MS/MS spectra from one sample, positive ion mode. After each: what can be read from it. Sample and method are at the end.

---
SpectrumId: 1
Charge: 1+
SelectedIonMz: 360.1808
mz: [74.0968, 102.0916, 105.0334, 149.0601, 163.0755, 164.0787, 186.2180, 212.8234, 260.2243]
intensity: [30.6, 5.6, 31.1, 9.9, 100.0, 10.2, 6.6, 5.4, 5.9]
annotation: [null, null, "C7H5O+", "C9H9O2+", "C10H11O2+", null, null, null, null]
Interpretation: Composition C20H26NO5+; not identified further. Retention 2.1 min.

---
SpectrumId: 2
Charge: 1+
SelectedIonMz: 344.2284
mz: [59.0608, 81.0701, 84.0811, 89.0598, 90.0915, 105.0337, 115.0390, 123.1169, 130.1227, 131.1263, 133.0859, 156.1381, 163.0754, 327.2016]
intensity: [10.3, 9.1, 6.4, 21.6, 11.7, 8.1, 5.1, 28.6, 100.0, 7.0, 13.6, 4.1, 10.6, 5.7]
annotation: [null, "C6H9+", null, "C4H9O2+", null, "C7H5O+", "C5H7O3+", "C9H15+", null, null, "C6H13O3+", "C9H18NO+", "C10H11O2+", "C14H31O8+ (loss of NH3)"]
Interpretation: Composition C14H34NO8+; not identified further. Retention 2.1 min.

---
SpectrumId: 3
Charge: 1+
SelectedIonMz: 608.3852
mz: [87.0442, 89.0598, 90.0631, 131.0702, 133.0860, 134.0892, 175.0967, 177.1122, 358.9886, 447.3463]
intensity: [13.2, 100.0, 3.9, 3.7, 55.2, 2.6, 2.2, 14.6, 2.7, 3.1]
annotation: ["C4H7O2+", "C4H9O2+", null, null, "C6H13O3+", null, null, "C8H17O4+", null, null]
Interpretation: C26H54O14, [M+NH4]+: HO-PEG13-OH or an isomer (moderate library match). OCCOCCOCCOCCOCCOCCOCCOCCOCCOCCOCCOCCOCCO. Retention 2.1 min.

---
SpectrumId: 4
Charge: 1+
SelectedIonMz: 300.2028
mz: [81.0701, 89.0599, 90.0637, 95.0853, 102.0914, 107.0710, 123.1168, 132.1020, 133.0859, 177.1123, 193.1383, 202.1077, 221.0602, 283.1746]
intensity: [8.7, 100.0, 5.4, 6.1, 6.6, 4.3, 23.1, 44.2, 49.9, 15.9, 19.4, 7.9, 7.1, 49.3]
annotation: ["C6H9+", "C4H9O2+", null, "C7H11+", null, "C4H11O3+", "C9H15+", null, "C6H13O3+", null, null, "C9H16NO4+ (loss of C3H14O3)", null, "C12H27O7+ (loss of NH3)"]
Interpretation: Composition C12H30NO7+; not identified further. Retention 2.1 min.

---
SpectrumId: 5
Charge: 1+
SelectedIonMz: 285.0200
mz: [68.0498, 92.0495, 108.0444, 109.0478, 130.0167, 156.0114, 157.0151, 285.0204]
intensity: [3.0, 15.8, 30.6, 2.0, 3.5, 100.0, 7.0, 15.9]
annotation: ["C4H6N+", "C6H6N+", "C6H6NO+", null, "C4H5ClN3+", "C6H6NO2S+", null, "precursor"]
Interpretation: C10H9ClN4O2S, seen as [M+H]+. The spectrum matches Sulfachloropyridazine, Nc1ccc(S(=O)(=O)Nc2ccc(Cl)nn2)cc1 (MSI level 2). Ambiguous: Sulfaclozine (Nc1ccc(S(=O)(=O)Nc2cncc(Cl)n2)cc1) fits too. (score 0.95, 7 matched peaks). Retention 2.1 min.

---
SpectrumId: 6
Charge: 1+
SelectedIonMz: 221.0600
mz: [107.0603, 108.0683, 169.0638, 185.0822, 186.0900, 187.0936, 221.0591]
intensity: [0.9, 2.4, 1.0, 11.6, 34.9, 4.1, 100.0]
annotation: [null, null, null, "C10H9N4+ (loss of HCl)", "C10H10N4+•", null, "precursor"]
Interpretation: C10H10ClN4+; most likely C10H9ClN4 as [M+H]+. No structure assigned. Retention 2.2 min.
Ranked candidates for C10H9ClN4 [M+H]+: 4-N-(6-chloropyridazin-3-yl)benzene-1,4-diamine, Nc1ccc(Nc2ccc(Cl)nn2)cc1 25% | 4-N-(5-chloropyrimidin-2-yl)benzene-1,4-diamine, Nc1ccc(Nc2ncc(Cl)cn2)cc1 4% | Nc1ccc(Nc2nccc(Cl)n2)cc1 (in silico) 3% | other 68%

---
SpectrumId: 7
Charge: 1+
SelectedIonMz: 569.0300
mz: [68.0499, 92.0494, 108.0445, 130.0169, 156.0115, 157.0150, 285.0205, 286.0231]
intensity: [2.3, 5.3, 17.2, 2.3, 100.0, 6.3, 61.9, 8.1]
annotation: [null, "C6H6N+", "C6H6NO+", null, null, null, null, null]
Interpretation: Composition C20H19Cl2N8O4S2+; not identified further. Likely class: Benzene and substituted derivatives. Retention 2.2 min.

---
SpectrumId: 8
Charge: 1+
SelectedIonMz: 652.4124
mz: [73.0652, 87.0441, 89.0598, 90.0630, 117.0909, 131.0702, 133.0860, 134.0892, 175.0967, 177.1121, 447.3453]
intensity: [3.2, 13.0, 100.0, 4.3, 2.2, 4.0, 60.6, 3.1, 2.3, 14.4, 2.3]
annotation: ["C4H9O+", "C4H7O2+", "C4H9O2+", null, "C6H13O2+", "C6H11O3+", "C6H13O3+", null, "C8H15O4+", "C8H17O4+", null]
Interpretation: Level 3: C28H58O15 | [M+NH4]+ | HO-PEG14-OH or isomer | OCCOCCOCCOCCOCCOCCOCCOCCOCCOCCOCCOCCOCCOCCO. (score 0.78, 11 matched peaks). Retention 2.2 min.

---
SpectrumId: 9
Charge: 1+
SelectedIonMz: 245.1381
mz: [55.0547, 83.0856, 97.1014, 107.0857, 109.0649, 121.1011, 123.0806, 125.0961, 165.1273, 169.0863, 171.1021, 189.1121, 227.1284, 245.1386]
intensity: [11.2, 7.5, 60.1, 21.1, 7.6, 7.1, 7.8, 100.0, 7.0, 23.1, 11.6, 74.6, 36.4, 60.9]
annotation: ["C4H7+", "C6H11+", "C7H13+", "C8H11+", "C7H9O+", "C9H13+", "C8H11O+", "C8H13O+", "C11H17O+ (loss of CH4O4)", "C9H13O3+ (loss of C3H8O2)", "C9H15O3+ (loss of C3H6O2)", "C9H17O4+ (loss of C3H4O)", "C12H19O4+ (loss of H2O)", "precursor"]
Interpretation: Composition C12H21O5+; not identified further. Retention 2.2 min.

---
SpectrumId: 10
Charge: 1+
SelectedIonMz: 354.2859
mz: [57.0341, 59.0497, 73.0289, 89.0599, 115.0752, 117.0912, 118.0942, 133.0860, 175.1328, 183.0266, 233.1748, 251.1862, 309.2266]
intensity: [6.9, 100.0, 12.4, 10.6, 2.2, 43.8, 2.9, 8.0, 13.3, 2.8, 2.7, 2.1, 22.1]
annotation: ["C3H5O+", "C3H7O+", "C3H5O2+", "C4H9O2+", null, "C6H13O2+", null, "C6H13O3+", "C9H19O3+", null, null, null, "C15H33O6+ (loss of C2H7N)"]
Interpretation: C17H40NO6+; most likely C17H36O6 as [M+NH4]+. No structure assigned. Retention 2.4 min.
Ranked candidates for C17H36O6 [M+NH4]+: CCOCC(C)OCC(C)OCC(C)OCC(C)OCC(C)O 46% | CCOC(C)COC(C)COC(C)COC(C)COC(C)CO 29% | other 25%

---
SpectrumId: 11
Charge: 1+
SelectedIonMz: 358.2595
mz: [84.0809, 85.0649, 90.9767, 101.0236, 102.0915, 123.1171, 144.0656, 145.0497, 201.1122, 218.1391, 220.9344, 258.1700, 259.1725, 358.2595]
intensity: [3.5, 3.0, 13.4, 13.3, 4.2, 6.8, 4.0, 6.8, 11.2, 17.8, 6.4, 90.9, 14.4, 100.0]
annotation: [null, null, null, "C4H5O3+", "C5H12NO+", "C9H15+", "C6H10NO3+", "C6H9O4+", "C10H17O4+", "C10H20NO4+", null, "C13H24NO4+", null, "precursor"]
Interpretation: C19H36NO5+; most likely C19H35NO5 as [M+H]+. No structure assigned. Retention 2.4 min.
Ranked candidates for C19H35NO5 [M+H]+: CCCCOC(=O)CCC(=O)OCCN1C(C)(C)CC(O)CC1(C)C (in silico) 20% | CC(C)COC(=O)CCC(=O)OCCN1C(C)(C)CC(O)CC1(C)C (in silico) 3% | other 77%

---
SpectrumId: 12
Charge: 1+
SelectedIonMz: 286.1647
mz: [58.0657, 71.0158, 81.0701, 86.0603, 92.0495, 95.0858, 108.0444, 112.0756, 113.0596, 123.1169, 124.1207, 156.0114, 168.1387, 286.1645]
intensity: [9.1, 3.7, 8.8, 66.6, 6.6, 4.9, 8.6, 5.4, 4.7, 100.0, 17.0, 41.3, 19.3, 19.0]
annotation: ["C3H8N+", null, "C6H9+", "C4H8NO+", "C6H6N+", "C7H11+", "C6H6NO+", "C6H10NO+", "C6H9O2+", "C9H15+", null, null, "C10H18NO+", "precursor"]
Interpretation: C14H24NO5+; most likely C14H23NO5 as [M+H]+. No structure assigned. Retention 2.5 min.
Ranked candidates for C14H23NO5 [M+H]+: CC1(C)CC(OC(=O)CCC(=O)O)CC(C)(C)N1C=O (in silico) 21% | other 79%

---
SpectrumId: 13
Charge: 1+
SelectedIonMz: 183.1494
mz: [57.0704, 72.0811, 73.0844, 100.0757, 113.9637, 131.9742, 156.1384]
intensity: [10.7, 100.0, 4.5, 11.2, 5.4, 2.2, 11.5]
annotation: ["C4H9+", "C4H10N+", null, "C5H10NO+ (loss of C5H9N)", null, null, "C9H18NO+ (loss of HCN)"]
Interpretation: Composition C10H19N2O+; not identified further. Retention 2.5 min.

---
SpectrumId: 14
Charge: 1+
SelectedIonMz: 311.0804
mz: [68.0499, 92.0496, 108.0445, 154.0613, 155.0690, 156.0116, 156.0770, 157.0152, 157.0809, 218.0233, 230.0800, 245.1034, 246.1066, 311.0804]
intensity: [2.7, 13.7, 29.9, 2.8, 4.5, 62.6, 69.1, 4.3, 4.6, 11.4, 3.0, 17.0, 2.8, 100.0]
annotation: [null, "C6H6N+", "C6H6NO+", "C6H8N3O2+", null, "C6H6NO2S+", "C6H10N3O2+", null, null, "C6H8N3O4S+ (loss of C6H7N)", null, "C12H13N4O2+ (loss of H2O2S)", null, "precursor"]
Interpretation: C12H14N4O4S, seen as [M+H]+. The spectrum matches Sulfadimethoxine, COc1cc(NS(=O)(=O)c2ccc(N)cc2)nc(OC)n1 (MSI level 2). Alternative with the same formula: Sulfadoxine (COc1ncnc(NS(=O)(=O)c2ccc(N)cc2)c1OC). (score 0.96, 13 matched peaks). Retention 2.6 min.

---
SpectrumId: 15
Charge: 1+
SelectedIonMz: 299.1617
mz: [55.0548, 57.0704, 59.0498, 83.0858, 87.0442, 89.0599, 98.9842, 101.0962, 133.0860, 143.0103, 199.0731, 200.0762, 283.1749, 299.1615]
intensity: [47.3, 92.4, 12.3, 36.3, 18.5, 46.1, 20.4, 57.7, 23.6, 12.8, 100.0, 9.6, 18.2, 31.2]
annotation: ["C4H7+", "C4H9+ (piece *CCCC)", "C3H7O+", "C6H11+", "C4H7O2+", "C4H9O2+", "H4O4P+", "C6H13O+ (piece *CCOCCCC)", "C6H13O3+", "C2H8O5P+", "C6H16O5P+ (piece *OP(=O)(O)OCCOCCCC)", null, null, "precursor"]
Interpretation: Best structure, with high confidence: Bis(2-butoxyethyl) hydrogen phosphate, CCCCOCCOP(=O)(O)OCCOCCCC (C12H27O6P, [M+H]+). Likely class: Organic phosphoric acids and derivatives. Retention 2.6 min.
Ranked candidates for C12H27O6P [M+H]+: Bis(2-butoxyethyl) hydrogen phosphate, CCCCOCCOP(=O)(O)OCCOCCCC 95% | other 5%

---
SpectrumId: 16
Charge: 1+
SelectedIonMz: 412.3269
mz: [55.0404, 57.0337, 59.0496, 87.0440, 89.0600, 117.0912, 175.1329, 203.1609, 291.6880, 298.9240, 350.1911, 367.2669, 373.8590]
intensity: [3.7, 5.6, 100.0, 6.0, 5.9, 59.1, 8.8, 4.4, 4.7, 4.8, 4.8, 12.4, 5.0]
annotation: [null, "C3H5O+", "C3H7O+", "C4H7O2+", "C4H9O2+", "C6H13O2+", "C9H19O3+", null, null, null, null, null, null]
Interpretation: C20H46NO7+; most likely C20H42O7 as [M+NH4]+. No structure assigned. Likely class: Organooxygen compounds. Retention 2.7 min.
Ranked candidates for C20H42O7 [M+NH4]+: CCOC(C)COC(C)COC(C)COC(C)COC(C)COC(C)CO 24% | CCOCC(C)OCC(C)OCC(C)OCC(C)OCC(C)OCC(C)O 20% | other 56%

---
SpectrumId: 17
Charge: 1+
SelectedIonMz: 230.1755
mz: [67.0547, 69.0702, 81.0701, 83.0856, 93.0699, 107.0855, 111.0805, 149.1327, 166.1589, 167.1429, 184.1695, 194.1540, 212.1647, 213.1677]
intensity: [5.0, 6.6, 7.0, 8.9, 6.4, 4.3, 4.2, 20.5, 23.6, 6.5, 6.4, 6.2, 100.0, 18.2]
annotation: ["C5H7+", "C5H9+", "C6H9+", "C6H11+", "C7H9+", "C8H11+", "C7H11O+", "C11H17+ (loss of CH7NO3)", "C11H20N+ (loss of CH2O2 + H2O)", "C11H19O+ (loss of CH5NO2)", "C11H22NO+ (loss of CH2O2)", "C12H20NO+ (loss of 2 H2O)", "C12H22NO2+ (loss of H2O)", null]
Interpretation: C12H24NO3+; most likely C12H23NO3 as [M+H]+. No structure assigned. Likely class: Fatty Acyls. Retention 2.7 min.
Ranked candidates for C12H23NO3 [M+H]+: 12-amino-12-oxododecanoic acid, NC(=O)CCCCCCCCCCC(=O)O (in silico) 21% | other 79%

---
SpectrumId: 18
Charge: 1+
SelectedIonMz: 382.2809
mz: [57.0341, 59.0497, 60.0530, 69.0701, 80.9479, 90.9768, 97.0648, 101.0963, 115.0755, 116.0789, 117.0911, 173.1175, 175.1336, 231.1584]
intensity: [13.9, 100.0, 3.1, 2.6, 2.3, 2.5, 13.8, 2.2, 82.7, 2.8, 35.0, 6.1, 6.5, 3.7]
annotation: ["C3H5O+", "C3H7O+", null, null, null, null, "C6H9O+", null, "C6H11O2+", null, "C6H13O2+", "C9H17O3+", "C9H19O3+", null]
Interpretation: C18H40NO7+; most likely C18H36O7 as [M+NH4]+. No structure assigned. Retention 2.7 min.

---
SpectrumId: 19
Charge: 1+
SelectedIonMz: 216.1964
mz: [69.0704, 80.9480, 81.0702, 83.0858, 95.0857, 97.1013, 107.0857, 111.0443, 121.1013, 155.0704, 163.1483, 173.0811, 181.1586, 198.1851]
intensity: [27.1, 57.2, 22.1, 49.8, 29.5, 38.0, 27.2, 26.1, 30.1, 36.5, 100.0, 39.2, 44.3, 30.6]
annotation: ["C5H9+", null, "C6H9+", "C6H11+", "C7H11+", "C7H13+", "C8H11+", null, "C9H13+ (loss of C3H13NO2)", null, "C12H19+ (loss of 2 H2O + NH3)", null, "C12H21O+ (loss of H2O + NH3)", "C12H24NO+ (loss of H2O)"]
Interpretation: Composition C12H26NO2+; not identified further. Retention 2.8 min.
Ranked candidates for C12H25NO2 [M+H]+: 12-hydroxydodecanamide, NC(=O)CCCCCCCCCCCO 15% | 3-hydroxydodecanamide, CCCCCCCCCC(O)CC(N)=O 7% | other 78%

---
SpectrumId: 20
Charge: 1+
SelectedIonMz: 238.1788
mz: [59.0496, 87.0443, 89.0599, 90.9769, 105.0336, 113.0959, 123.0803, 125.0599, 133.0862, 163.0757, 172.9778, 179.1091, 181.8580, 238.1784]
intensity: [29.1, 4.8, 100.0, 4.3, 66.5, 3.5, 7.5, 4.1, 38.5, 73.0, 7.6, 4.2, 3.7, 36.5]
annotation: ["C3H7O+", "C4H7O2+", null, null, null, null, "C8H11O+", null, null, null, null, null, null, "precursor"]
Interpretation: Composition C12H25NNaO2+; not identified further. Another ion of the same compound would help confirm this. Retention 2.8 min.

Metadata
Mass spectrometer: Q Exactive
Run type: blank
Method: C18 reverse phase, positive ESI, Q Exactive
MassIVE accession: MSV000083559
